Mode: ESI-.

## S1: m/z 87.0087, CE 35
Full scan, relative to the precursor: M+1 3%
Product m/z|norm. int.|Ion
41.0029|100|C2HO- loss of CH2O2
41.9982|25|
43.0186|23|C2H3O- loss of CO2
79.9215|11|
87.0083|45|C3H3O3- (precursor)
Interpretation: Composition C3H3O3-; not identified further. May be an in-source fragment. (p = 1.00). tR 433 s.

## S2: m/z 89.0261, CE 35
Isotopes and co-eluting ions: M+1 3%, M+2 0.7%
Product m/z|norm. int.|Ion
41.0029|30|C2HO- loss of CH4O2
43.0185|100|C2H3O- loss of CH2O2
59.0134|7|C2H3O2- loss of CH2O
71.0135|3|
89.0240|52|C3H5O3- (precursor)
Interpretation: Composition C3H5O3-; not identified further. (p = 0.92). tR 435 s.

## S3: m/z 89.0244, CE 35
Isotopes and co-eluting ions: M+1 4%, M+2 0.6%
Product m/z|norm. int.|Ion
41.0029|30|C2HO- loss of CH4O2
43.0185|100|C2H3O- loss of CH2O2
59.0134|5|C2H3O2- loss of CH2O
71.0135|3|
89.0239|56|C3H5O3- (precursor)
Interpretation: Composition C3H5O3-; not identified further. (p = 1.00). tR 436 s.

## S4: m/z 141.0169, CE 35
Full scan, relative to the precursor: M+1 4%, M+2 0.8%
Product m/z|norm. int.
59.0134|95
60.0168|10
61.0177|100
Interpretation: Not annotated. tR 438 s.

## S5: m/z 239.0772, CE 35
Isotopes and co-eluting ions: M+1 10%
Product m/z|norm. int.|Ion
43.0185|2|
59.0134|100|C2H3O2- loss of C6H12O6
71.0134|32|C3H3O2- loss of C5H12O6
85.0290|5|C4H5O2- loss of C4H10O6
89.0239|12|C3H5O3- loss of C5H10O5
95.0134|2|
101.0239|9|C4H5O3- loss of C4H10O5
113.0238|5|C5H5O3- loss of C3H10O5
119.0344|2|
Interpretation: Composition C8H15O8-; not identified further. (p = 0.99). tR 439 s.

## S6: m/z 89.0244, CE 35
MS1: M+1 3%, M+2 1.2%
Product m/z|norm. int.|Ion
41.0029|35|C2HO- loss of CH4O2
43.0185|100|C2H3O- loss of CH2O2
59.0134|10|C2H3O2- loss of CH2O
71.0135|4|
89.0240|49|C3H5O3- (precursor)
Interpretation: Composition C3H5O3-; not identified further. (p = 1.00). tR 440 s.

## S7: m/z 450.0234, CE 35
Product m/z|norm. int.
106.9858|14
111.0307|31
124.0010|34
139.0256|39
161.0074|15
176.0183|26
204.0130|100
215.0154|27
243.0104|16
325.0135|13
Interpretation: No annotation. tR 441 s.

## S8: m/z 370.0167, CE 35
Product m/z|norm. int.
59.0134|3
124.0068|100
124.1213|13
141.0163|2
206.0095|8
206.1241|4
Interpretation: No annotation. tR 442 s.

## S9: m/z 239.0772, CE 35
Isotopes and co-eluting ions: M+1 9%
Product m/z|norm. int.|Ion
43.0185|2|
59.0134|100|C2H3O2- loss of C6H12O6
71.0135|33|C3H3O2- loss of C5H12O6
85.0291|4|C4H5O2- loss of C4H10O6
89.0240|11|C3H5O3- loss of C5H10O5
95.0134|2|
101.0239|9|C4H5O3- loss of C4H10O5
113.0239|5|C5H5O3- loss of C3H10O5
119.0344|3|
Interpretation: Composition C8H15O8-; not identified further. (p = 0.99). tR 444 s.

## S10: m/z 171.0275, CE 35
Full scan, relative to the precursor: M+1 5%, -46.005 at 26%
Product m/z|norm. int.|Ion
41.0029|5|C2HO- loss of C3H7NaO4
43.0185|21|C2H3O- loss of C3H5NaO4
59.0134|6|C2H3O2- loss of C3H5NaO3
89.0239|100|C3H5O3- loss of C2H3NaO2
Interpretation: Composition C5H8NaO5-; not identified further. This ion alone may not settle the call. (p = 0.95). tR 444 s.

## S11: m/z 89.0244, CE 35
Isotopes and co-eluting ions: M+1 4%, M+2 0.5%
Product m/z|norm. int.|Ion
41.0029|28|C2HO- loss of CH4O2
43.0185|100|C2H3O- loss of CH2O2
59.0134|4|C2H3O2- loss of CH2O
71.0135|3|
89.0240|52|C3H5O3- (precursor)
Interpretation: Composition C3H5O3-; not identified further. (p = 1.00). tR 445 s.

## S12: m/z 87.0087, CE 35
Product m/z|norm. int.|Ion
40.9826|5|
41.0029|100|C2HO- loss of CH2O2
41.9981|10|
44.0138|6|
87.0083|32|C3H3O3- (precursor)
Interpretation: Composition C3H3O3-; not identified further. (p = 1.00). tR 447 s.

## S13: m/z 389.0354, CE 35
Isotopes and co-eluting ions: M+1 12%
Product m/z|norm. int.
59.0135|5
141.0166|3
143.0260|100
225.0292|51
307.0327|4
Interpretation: No confident match or formula. tR 449 s.

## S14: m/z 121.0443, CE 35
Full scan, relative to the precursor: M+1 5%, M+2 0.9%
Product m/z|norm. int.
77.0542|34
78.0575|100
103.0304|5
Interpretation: Unassigned. tR 449 s.

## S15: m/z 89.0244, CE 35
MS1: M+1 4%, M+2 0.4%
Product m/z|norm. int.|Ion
41.0029|28|C2HO- loss of CH4O2
43.0185|100|C2H3O- loss of CH2O2
71.0134|3|
89.0239|49|C3H5O3- (precursor)
Interpretation: Composition C3H5O3-; not identified further. (p = 1.00). tR 450 s.

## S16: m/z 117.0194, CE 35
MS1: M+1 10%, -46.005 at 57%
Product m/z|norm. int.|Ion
41.0028|7|C2HO- loss of C2H4O3
44.9978|4|
59.0134|39|C2H3O2- loss of C2H2O2
60.9747|32|
71.0498|13|
73.0291|100|C3H5O2- loss of CO2
75.0083|9|C2H3O3- loss of C2H2O
99.0083|5|C4H3O3- loss of H2O
99.9253|11|
117.0188|7|C4H5O4- (precursor)
Interpretation: Composition C4H5O4-; not identified further. (p = 1.00). tR 450 s.

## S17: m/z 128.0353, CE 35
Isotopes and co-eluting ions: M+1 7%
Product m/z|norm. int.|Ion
41.9981|16|CNO- loss of C4H6O2
43.0185|12|C2H3O- loss of C3H3NO2
44.9978|25|CHO2- loss of C4H5NO
45.9930|100|
48.9679|6|
55.0202|7|
59.0135|19|C2H3O2- loss of C3H3NO
60.0168|9|
65.9571|7|
128.0347|49|C5H6NO3- (precursor)
Interpretation: Composition C5H6NO3-; not identified further. (p = 0.98). tR 450 s.

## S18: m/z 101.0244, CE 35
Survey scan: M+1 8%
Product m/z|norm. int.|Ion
41.0028|15|C2HO- loss of C2H4O2
41.9981|57|
42.9952|7|
43.0015|27|
55.0185|5|C3H3O- loss of CH2O2
57.0342|100|C3H5O- loss of CO2
57.9293|5|
59.0135|74|C2H3O2- loss of C2H2O
73.0291|32|C3H5O2- loss of CO
98.0580|5|
Interpretation: Composition C4H5O3-; not identified further. (p = 1.00). tR 452 s.

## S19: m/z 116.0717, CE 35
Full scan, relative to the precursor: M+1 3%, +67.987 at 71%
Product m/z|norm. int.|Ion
41.0029|6|C2HO- loss of C3H9NO
41.9981|17|CNO- loss of C4H10O
43.0186|8|C2H3O- loss of C3H7NO
59.0134|19|C2H3O2- loss of C3H7N
62.9567|6|
72.0197|9|
103.0665|6|
116.0711|100|C5H10NO2- (precursor)
Interpretation: C5H10NO2-; most likely C5H11NO2 as [M-H]-. No structure assigned. (p = 0.97). tR 452 s.

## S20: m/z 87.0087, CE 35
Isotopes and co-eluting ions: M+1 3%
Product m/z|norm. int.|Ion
41.0028|100|C2HO- loss of CH2O2
41.9981|7|
43.0185|7|C2H3O- loss of CO2
44.9978|6|CHO2- loss of C2H2O
59.0135|6|C2H3O2- loss of CO
87.0083|41|C3H3O3- (precursor)
Interpretation: Composition C3H3O3-; not identified further. (p = 1.00). tR 453 s.

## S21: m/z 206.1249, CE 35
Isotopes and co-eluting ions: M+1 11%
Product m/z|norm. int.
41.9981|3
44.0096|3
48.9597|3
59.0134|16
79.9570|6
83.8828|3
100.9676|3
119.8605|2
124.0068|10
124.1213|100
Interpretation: No annotation. tR 453 s.

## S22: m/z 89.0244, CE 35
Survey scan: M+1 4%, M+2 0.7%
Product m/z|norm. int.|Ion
41.0029|28|C2HO- loss of CH4O2
43.0185|100|C2H3O- loss of CH2O2
71.0134|2|
89.0239|54|C3H5O3- (precursor)
Interpretation: Composition C3H5O3-; not identified further. (p = 1.00). tR 454 s.

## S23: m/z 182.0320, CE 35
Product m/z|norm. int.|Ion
41.9981|100|CNO- loss of C4H4N4O2
69.0090|18|C2HN2O- loss of C3H3N3O2
96.0198|9|C3H2N3O- loss of C2H2N2O2
139.0256|5|C4H3N4O2- loss of HNCO
Interpretation: C5H4N5O3-; most likely C5H5N5O3 as [M-H]-. No structure assigned. (p = 0.99). tR 455 s.
Possible structures for C5H5N5O3 [M-H]- (probability): Spiroiminodihydantoin, NC1=NC2(NC(=O)NC2=O)C(=O)N1 (0.23); 5-amino-3,7-dihydropurine-2,6,8-trione, NC12NC(=O)N=C1NC(=O)NC2=O (0.12); 2-amino-4-hydroxy-1,9-dihydropurine-6,8-dione, NC1=NC2(O)NC(=O)N=C2C(=O)N1 (0.05); something else (0.60)

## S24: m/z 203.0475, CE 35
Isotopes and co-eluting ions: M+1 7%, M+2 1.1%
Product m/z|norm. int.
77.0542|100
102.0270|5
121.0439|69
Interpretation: Not annotated. tR 456 s.

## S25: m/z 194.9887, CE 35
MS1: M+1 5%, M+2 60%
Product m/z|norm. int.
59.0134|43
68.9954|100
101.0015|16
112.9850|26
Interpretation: No confident match or formula. tR 456 s.

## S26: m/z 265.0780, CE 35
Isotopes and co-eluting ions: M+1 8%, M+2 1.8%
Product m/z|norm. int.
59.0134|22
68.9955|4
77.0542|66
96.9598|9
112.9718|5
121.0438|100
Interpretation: Unknown. tR 456 s.

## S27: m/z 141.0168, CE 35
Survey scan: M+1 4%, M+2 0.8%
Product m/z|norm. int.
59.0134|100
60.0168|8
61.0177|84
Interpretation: No annotation. tR 457 s.

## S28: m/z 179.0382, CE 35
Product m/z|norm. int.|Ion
59.0134|100|C2H3O2- loss of C4H8O2S
71.0134|6|C3H3O2- loss of C3H8O2S
Interpretation: C6H11O4S-; most likely C6H12O4S as [M-H]-. No structure assigned. (p = 0.97). tR 457 s.

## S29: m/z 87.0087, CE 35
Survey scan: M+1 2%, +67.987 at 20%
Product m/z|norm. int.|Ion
41.0029|100|C2HO- loss of CH2O2
41.9981|5|
44.9978|6|CHO2- loss of C2H2O
48.0566|4|
59.0135|6|C2H3O2- loss of CO
80.9458|4|
87.0083|37|C3H3O3- (precursor)
Interpretation: Composition C3H3O3-; not identified further. (p = 1.00). tR 458 s.

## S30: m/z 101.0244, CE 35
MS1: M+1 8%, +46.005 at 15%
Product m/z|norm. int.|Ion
41.0029|17|C2HO- loss of C2H4O2
41.9982|3|
43.0186|3|
54.9577|2|
55.0186|7|C3H3O- loss of CH2O2
57.0342|37|C3H5O- loss of CO2
59.0134|100|C2H3O2- loss of C2H2O
60.0168|39|
73.0293|3|
101.0241|5|C4H5O3- (precursor)
Interpretation: Composition C4H5O3-; not identified further. (p = 1.00). tR 459 s.

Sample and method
Species: Homo sapiens
Acquired on: Thermo Orbitrap Fusion Lumos Tribrid
Sample: material: bone marrow serum; method: HILIC negative; treatment: CD19 CAR T cell therapy; clinical group: leukemia, long-term responder to CD19 CAR T therapy; time: day 28 after CAR T infusion; sample source: Bone marrow serum
Dataset: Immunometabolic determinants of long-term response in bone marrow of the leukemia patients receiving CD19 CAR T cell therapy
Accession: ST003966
